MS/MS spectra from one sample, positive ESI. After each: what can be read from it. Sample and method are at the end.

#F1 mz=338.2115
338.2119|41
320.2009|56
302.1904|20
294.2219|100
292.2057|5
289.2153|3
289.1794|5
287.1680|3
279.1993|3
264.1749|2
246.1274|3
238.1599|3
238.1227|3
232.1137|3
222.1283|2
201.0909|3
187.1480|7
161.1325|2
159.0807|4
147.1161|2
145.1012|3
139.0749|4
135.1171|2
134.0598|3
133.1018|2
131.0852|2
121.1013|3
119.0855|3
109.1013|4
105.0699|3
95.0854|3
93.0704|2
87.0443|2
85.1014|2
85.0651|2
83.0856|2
The ion is C22H28NO2+. RT = 639 s.
Fragment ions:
- 109.1013 C8H13+
- 187.1480 C14H19+
- 292.2057 C21H26N+ (CH2O2 lost)
- 294.2219 C21H28N+ (CO2 lost)
- 302.1904 C22H24N+ (2 H2O lost)
- 320.2009 C22H26NO+ (H2O lost)
- 338.2119 C22H28NO2+ precursor

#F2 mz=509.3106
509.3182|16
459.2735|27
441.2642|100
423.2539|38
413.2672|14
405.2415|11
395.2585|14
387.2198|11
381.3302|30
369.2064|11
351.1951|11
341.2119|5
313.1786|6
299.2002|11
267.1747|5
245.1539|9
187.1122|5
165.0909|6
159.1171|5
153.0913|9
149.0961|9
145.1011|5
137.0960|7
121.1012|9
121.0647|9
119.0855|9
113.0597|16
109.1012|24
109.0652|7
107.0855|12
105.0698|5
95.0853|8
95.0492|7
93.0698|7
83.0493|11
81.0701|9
The ion is C28H45O8+. RT = 633 s.
Fragment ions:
- 81.0701 C6H9+
- 83.0493 C5H7O+
- 93.0698 C7H9+
- 95.0492 C6H7O+
- 95.0853 C7H11+
- 105.0698 C8H9+
- 107.0855 C8H11+
- 109.0652 C7H9O+
- 109.1012 C8H13+
- 113.0597 C6H9O2+
- 119.0855 C9H11+
- 121.0647 C8H9O+
- 121.1012 C9H13+
- 137.0960 C9H13O+
- 149.0961 C10H13O+
- 153.0913 C9H13O2+
- 159.1171 C12H15+
- 165.0909 C10H13O2+
- 187.1122 C13H15O+
- 245.1539 C16H21O2+
- 267.1747 C19H23O+
- 299.2002 C20H27O2+
- 395.2585 C26H35O3+
- 405.2415 C27H33O3+
- 423.2539 C27H35O4+ (CH10O4 lost)
- 441.2642 C27H37O5+ (CH8O3 lost)
- 459.2735 C27H39O6+ (CH6O2 lost)

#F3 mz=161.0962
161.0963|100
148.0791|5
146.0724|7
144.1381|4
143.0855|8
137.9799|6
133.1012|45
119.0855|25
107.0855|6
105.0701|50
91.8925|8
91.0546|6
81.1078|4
The ion is C11H13O+. RT = 619 s.
Fragment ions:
- 91.0546 C7H7+ (C4H6O lost)
- 105.0701 C8H9+ (C3H4O lost)
- 107.0855 C8H11+ (C3H2O lost)
- 119.0855 C9H11+ (C2H2O lost)
- 143.0855 C11H11+ (H2O lost)
- 146.0724 C10H10O+•
- 161.0963 C11H13O+ precursor

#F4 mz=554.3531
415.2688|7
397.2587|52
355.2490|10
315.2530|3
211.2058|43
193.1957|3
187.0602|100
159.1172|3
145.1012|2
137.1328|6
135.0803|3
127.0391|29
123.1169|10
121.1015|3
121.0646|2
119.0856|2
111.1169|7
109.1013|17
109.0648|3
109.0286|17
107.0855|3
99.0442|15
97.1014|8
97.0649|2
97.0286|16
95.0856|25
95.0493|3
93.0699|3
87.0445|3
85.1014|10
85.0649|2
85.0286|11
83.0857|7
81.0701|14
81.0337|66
C26H52NO11+; most likely C26H48O11 as [M+NH4]+. No structure assigned. RT = 610 s.
Fragment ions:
- 81.0337 C5H5O+
- 81.0701 C6H9+
- 83.0857 C6H11+
- 85.0286 C4H5O2+
- 85.1014 C6H13+
- 95.0856 C7H11+
- 97.0286 C5H5O2+
- 97.1014 C7H13+
- 99.0442 C5H7O2+
- 109.0286 C6H5O2+
- 109.1013 C8H13+
- 111.1169 C8H15+
- 123.1169 C9H15+
- 127.0391 C6H7O3+
- 137.1328 C10H17+
- 187.0602 C8H11O5+
- 211.2058 C14H27O+

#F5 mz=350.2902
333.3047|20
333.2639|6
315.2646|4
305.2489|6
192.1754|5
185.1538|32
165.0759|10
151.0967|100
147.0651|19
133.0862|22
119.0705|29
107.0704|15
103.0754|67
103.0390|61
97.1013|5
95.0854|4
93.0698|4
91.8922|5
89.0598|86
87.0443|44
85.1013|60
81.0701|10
C18H40NO5+; most likely C18H36O5 as [M+NH4]+. No structure assigned. RT = 644 s.
Fragment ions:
- 81.0701 C6H9+
- 85.1013 C6H13+
- 87.0443 C4H7O2+
- 93.0698 C7H9+
- 97.1013 C7H13+
- 103.0390 C4H7O3+
- 103.0754 C5H11O2+
- 107.0704 C4H11O3+
- 119.0705 C5H11O3+
- 147.0651 C6H11O4+
- 151.0967 C6H15O4+
- 165.0759 C6H13O5+
- 185.1538 C11H21O2+
- 192.1754 C13H22N+
- 333.2639 C18H37O5+ (NH3 lost)

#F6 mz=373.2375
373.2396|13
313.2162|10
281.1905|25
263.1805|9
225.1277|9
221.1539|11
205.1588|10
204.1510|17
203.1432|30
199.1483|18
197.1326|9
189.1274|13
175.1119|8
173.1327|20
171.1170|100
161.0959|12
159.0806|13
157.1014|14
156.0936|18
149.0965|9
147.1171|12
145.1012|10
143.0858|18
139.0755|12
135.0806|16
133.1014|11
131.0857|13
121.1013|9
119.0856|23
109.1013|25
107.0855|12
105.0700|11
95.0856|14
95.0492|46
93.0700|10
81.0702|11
The ion is C23H33O4+. RT = 632 s.
Fragment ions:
- 81.0702 C6H9+
- 93.0700 C7H9+
- 95.0492 C6H7O+
- 95.0856 C7H11+
- 105.0700 C8H9+
- 107.0855 C8H11+
- 109.1013 C8H13+
- 119.0856 C9H11+
- 121.1013 C9H13+
- 131.0857 C10H11+
- 135.0806 C9H11O+
- 139.0755 C8H11O2+
- 143.0858 C11H11+
- 147.1171 C11H15+
- 149.0965 C10H13O+
- 156.0936 C12H12+•
- 157.1014 C12H13+
- 159.0806 C11H11O+
- 161.0959 C11H13O+
- 171.1170 C13H15+
- 173.1327 C13H17+
- 175.1119 C12H15O+
- 189.1274 C13H17O+
- 197.1326 C15H17+
- 199.1483 C15H19+
- 203.1432 C14H19O+
- 204.1510 C14H20O+•
- 205.1588 C14H21O+
- 221.1539 C14H21O2+
- 225.1277 C16H17O+
- 263.1805 C20H23+
- 281.1905 C20H25O+ (C3H8O3 lost)
- 313.2162 C21H29O2+ (C2H4O2 lost)
- 373.2396 C23H33O4+ precursor

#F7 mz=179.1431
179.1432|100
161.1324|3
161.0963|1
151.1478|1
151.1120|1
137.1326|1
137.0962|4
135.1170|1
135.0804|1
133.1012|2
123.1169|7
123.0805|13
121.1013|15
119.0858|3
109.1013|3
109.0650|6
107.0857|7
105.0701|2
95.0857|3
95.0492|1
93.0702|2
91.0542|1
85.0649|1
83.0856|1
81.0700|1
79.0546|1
The ion is C12H19O+. RT = 599 s.
Fragment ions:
- 79.0546 C6H7+
- 81.0700 C6H9+ (C6H10O lost)
- 83.0856 C6H11+ (C6H8O lost)
- 85.0649 C5H9O+ (C7H10 lost)
- 91.0542 C7H7+ (C5H12O lost)
- 93.0702 C7H9+ (C5H10O lost)
- 95.0492 C6H7O+ (C6H12 lost)
- 95.0857 C7H11+ (C5H8O lost)
- 105.0701 C8H9+ (C4H10O lost)
- 107.0857 C8H11+ (C4H8O lost)
- 109.0650 C7H9O+ (C5H10 lost)
- 109.1013 C8H13+ (C4H6O lost)
- 119.0858 C9H11+ (C3H8O lost)
- 121.1013 C9H13+ (C3H6O lost)
- 123.0805 C8H11O+ (C4H8 lost)
- 123.1169 C9H15+ (C3H4O lost)
- 135.1170 C10H15+ (C2H4O lost)
- 137.0962 C9H13O+ (C3H6 lost)
- 137.1326 C10H17+ (C2H2O lost)
- 151.1120 C10H15O+ (C2H4 lost)
- 151.1478 C11H19+ (CO lost)
- 161.1324 C12H17+ (H2O lost)
- 179.1432 C12H19O+ precursor

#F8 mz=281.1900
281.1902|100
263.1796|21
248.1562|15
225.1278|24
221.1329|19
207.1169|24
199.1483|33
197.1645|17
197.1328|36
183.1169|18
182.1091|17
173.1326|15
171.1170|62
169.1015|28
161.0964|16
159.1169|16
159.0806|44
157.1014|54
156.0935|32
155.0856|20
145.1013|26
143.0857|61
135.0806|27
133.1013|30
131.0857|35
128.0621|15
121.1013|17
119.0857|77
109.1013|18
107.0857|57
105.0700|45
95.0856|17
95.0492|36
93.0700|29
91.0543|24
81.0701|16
The ion is C20H25O+. RT = 642 s.
Fragment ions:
- 81.0701 C6H9+
- 91.0543 C7H7+
- 93.0700 C7H9+
- 95.0492 C6H7O+
- 95.0856 C7H11+
- 105.0700 C8H9+
- 107.0857 C8H11+
- 109.1013 C8H13+
- 119.0857 C9H11+
- 121.1013 C9H13+
- 128.0621 C10H8+•
- 131.0857 C10H11+
- 135.0806 C9H11O+
- 143.0857 C11H11+
- 155.0856 C12H11+
- 156.0935 C12H12+•
- 157.1014 C12H13+
- 159.0806 C11H11O+
- 159.1169 C12H15+
- 161.0964 C11H13O+
- 169.1015 C13H13+
- 171.1170 C13H15+
- 173.1326 C13H17+
- 182.1091 C14H14+•
- 183.1169 C14H15+ (C6H10O lost)
- 197.1328 C15H17+ (C5H8O lost)
- 199.1483 C15H19+ (C5H6O lost)
- 207.1169 C16H15+ (C4H10O lost)
- 221.1329 C17H17+ (C3H8O lost)
- 225.1278 C16H17O+ (C4H8 lost)
- 248.1562 C19H20+•
- 263.1796 C20H23+ (H2O lost)
- 281.1902 C20H25O+ precursor

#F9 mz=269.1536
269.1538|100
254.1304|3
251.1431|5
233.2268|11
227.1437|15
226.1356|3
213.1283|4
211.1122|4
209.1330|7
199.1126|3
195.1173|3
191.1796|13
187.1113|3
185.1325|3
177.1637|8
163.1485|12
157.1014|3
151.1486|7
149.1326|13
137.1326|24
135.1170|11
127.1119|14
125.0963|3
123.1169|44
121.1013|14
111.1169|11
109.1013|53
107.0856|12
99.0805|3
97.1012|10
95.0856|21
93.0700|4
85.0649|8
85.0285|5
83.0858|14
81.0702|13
The ion is C18H21O2+. RT = 626 s.
Fragment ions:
- 81.0702 C6H9+
- 83.0858 C6H11+
- 85.0285 C4H5O2+
- 85.0649 C5H9O+
- 93.0700 C7H9+
- 95.0856 C7H11+
- 97.1012 C7H13+
- 99.0805 C6H11O+
- 107.0856 C8H11+
- 109.1013 C8H13+
- 111.1169 C8H15+
- 121.1013 C9H13+
- 123.1169 C9H15+
- 125.0963 C8H13O+
- 127.1119 C8H15O+
- 135.1170 C10H15+
- 137.1326 C10H17+
- 149.1326 C11H17+
- 157.1014 C12H13+
- 185.1325 C14H17+ (C4H4O2 lost)
- 187.1113 C13H15O+ (C5H6O lost)
- 195.1173 C15H15+ (C3H6O2 lost)
- 199.1126 C14H15O+ (C4H6O lost)
- 209.1330 C16H17+ (C2H4O2 lost)
- 211.1122 C15H15O+ (C3H6O lost)
- 213.1283 C15H17O+ (C3H4O lost)
- 227.1437 C16H19O+ (C2H2O lost)
- 251.1431 C18H19O+ (H2O lost)
- 269.1538 C18H21O2+ precursor

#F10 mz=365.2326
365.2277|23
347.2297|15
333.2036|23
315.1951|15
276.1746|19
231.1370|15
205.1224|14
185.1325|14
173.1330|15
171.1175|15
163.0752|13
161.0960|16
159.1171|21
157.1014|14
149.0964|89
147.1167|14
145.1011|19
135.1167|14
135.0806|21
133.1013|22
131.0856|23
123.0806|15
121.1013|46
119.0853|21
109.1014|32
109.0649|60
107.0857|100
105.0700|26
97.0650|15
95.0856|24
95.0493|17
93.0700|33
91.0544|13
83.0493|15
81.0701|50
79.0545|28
The ion is C21H33O5+. RT = 598 s.
Fragment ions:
- 79.0545 C6H7+
- 81.0701 C6H9+
- 83.0493 C5H7O+
- 91.0544 C7H7+
- 93.0700 C7H9+
- 95.0493 C6H7O+
- 95.0856 C7H11+
- 97.0650 C6H9O+
- 105.0700 C8H9+
- 107.0857 C8H11+
- 109.0649 C7H9O+
- 109.1014 C8H13+
- 119.0853 C9H11+
- 121.1013 C9H13+
- 123.0806 C8H11O+
- 131.0856 C10H11+
- 135.0806 C9H11O+
- 135.1167 C10H15+
- 147.1167 C11H15+
- 149.0964 C10H13O+
- 157.1014 C12H13+
- 159.1171 C12H15+
- 161.0960 C11H13O+
- 163.0752 C10H11O2+
- 171.1175 C13H15+
- 173.1330 C13H17+
- 185.1325 C14H17+
- 205.1224 C13H17O2+
- 315.1951 C20H27O3+ (CH6O2 lost)

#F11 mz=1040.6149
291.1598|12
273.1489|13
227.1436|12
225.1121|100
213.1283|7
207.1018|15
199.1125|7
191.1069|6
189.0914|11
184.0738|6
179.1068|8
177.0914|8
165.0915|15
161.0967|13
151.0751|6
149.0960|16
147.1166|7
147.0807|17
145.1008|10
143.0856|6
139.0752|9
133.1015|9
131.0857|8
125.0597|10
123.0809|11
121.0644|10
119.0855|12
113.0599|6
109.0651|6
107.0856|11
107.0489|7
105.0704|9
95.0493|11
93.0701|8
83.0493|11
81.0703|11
C54H90NO18+; most likely C54H86O18 as [M+NH4]+. No structure assigned. RT = 611 s.
Fragment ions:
- 81.0703 C6H9+
- 83.0493 C5H7O+
- 93.0701 C7H9+
- 95.0493 C6H7O+
- 105.0704 C8H9+
- 107.0489 C7H7O+
- 107.0856 C8H11+
- 109.0651 C7H9O+
- 113.0599 C6H9O2+
- 119.0855 C9H11+
- 121.0644 C8H9O+
- 123.0809 C8H11O+
- 125.0597 C7H9O2+
- 131.0857 C10H11+
- 139.0752 C8H11O2+
- 143.0856 C11H11+
- 147.0807 C10H11O+
- 147.1166 C11H15+
- 149.0960 C10H13O+
- 151.0751 C9H11O2+
- 161.0967 C11H13O+
- 165.0915 C10H13O2+
- 177.0914 C11H13O2+
- 179.1068 C11H15O2+
- 189.0914 C12H13O2+
- 191.1069 C12H15O2+
- 199.1125 C14H15O+
- 207.1018 C12H15O3+
- 213.1283 C15H17O+
- 225.1121 C12H17O4+
- 227.1436 C16H19O+
- 273.1489 C17H21O3+
- 291.1598 C17H23O4+

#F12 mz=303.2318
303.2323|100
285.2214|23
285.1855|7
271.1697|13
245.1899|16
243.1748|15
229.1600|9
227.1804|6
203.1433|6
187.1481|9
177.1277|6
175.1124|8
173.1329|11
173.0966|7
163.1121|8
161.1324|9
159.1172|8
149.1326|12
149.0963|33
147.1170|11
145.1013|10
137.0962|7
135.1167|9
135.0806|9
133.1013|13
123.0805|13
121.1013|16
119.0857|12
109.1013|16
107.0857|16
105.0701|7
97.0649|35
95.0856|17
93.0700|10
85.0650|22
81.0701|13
The ion is C20H31O2+. RT = 627 s.
Fragment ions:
- 81.0701 C6H9+
- 85.0650 C5H9O+
- 93.0700 C7H9+
- 95.0856 C7H11+
- 97.0649 C6H9O+
- 105.0701 C8H9+
- 107.0857 C8H11+
- 109.1013 C8H13+
- 119.0857 C9H11+
- 121.1013 C9H13+
- 123.0805 C8H11O+
- 135.0806 C9H11O+
- 135.1167 C10H15+
- 137.0962 C9H13O+
- 147.1170 C11H15+
- 149.0963 C10H13O+
- 149.1326 C11H17+
- 159.1172 C12H15+
- 161.1324 C12H17+
- 163.1121 C11H15O+
- 173.0966 C12H13O+
- 173.1329 C13H17+
- 175.1124 C12H15O+
- 177.1277 C12H17O+
- 187.1481 C14H19+
- 203.1433 C14H19O+
- 227.1804 C17H23+ (C3H8O2 lost)
- 243.1748 C17H23O+ (C3H8O lost)
- 245.1899 C17H25O+ (C3H6O lost)
- 285.2214 C20H29O+ (H2O lost)
- 303.2323 C20H31O2+ precursor

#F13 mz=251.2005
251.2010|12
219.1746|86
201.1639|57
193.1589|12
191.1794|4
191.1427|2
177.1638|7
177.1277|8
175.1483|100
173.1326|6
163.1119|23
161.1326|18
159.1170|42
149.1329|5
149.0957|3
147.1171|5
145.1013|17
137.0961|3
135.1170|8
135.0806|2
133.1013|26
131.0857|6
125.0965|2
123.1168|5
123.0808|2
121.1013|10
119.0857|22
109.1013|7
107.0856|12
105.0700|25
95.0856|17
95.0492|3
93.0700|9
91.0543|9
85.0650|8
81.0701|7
Level 3: related to the [M+H-H2O]+ ion of 5-hydroxyculmorin, CC1(C)C(O)CCC2(C)C3C(O)CC2(C)C(O)C31, with +CH2 (+14.0157 Da). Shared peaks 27, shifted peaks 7. Ion formula C16H27O2+. Reads as one more CH2 (methylated form or homolog). The scaffold is a hypothesis. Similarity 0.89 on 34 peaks. RT = 628 s.
Fragment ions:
- 81.0701 C6H9+
- 85.0650 C5H9O+
- 93.0700 C7H9+
- 95.0492 C6H7O+
- 95.0856 C7H11+
- 105.0700 C8H9+
- 107.0856 C8H11+
- 109.1013 C8H13+
- 119.0857 C9H11+
- 121.1013 C9H13+
- 123.0808 C8H11O+
- 123.1168 C9H15+
- 125.0965 C8H13O+
- 131.0857 C10H11+
- 135.0806 C9H11O+
- 135.1170 C10H15+
- 137.0961 C9H13O+
- 147.1171 C11H15+
- 149.0957 C10H13O+
- 149.1329 C11H17+
- 161.1326 C12H17+ (C4H10O2 lost)
- 163.1119 C11H15O+ (C5H12O lost)
- 173.1326 C13H17+ (C3H10O2 lost)
- 175.1483 C13H19+ (C3H8O2 lost)
- 177.1277 C12H17O+ (C4H10O lost)
- 177.1638 C13H21+ (C3H6O2 lost)
- 191.1794 C14H23+ (C2H4O2 lost)
- 193.1589 C13H21O+ (C3H6O lost)
- 201.1639 C15H21+ (CH6O2 lost)
- 219.1746 C15H23O+ (CH4O lost)
- 251.2010 C16H27O2+ precursor

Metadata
Source given for the study: Ocean Environmental Samples
Acquired on: Q Exactive
Method: Q Exactive LC-MS
Title: 220420 PlumesBlooms EnvMetabOrbi
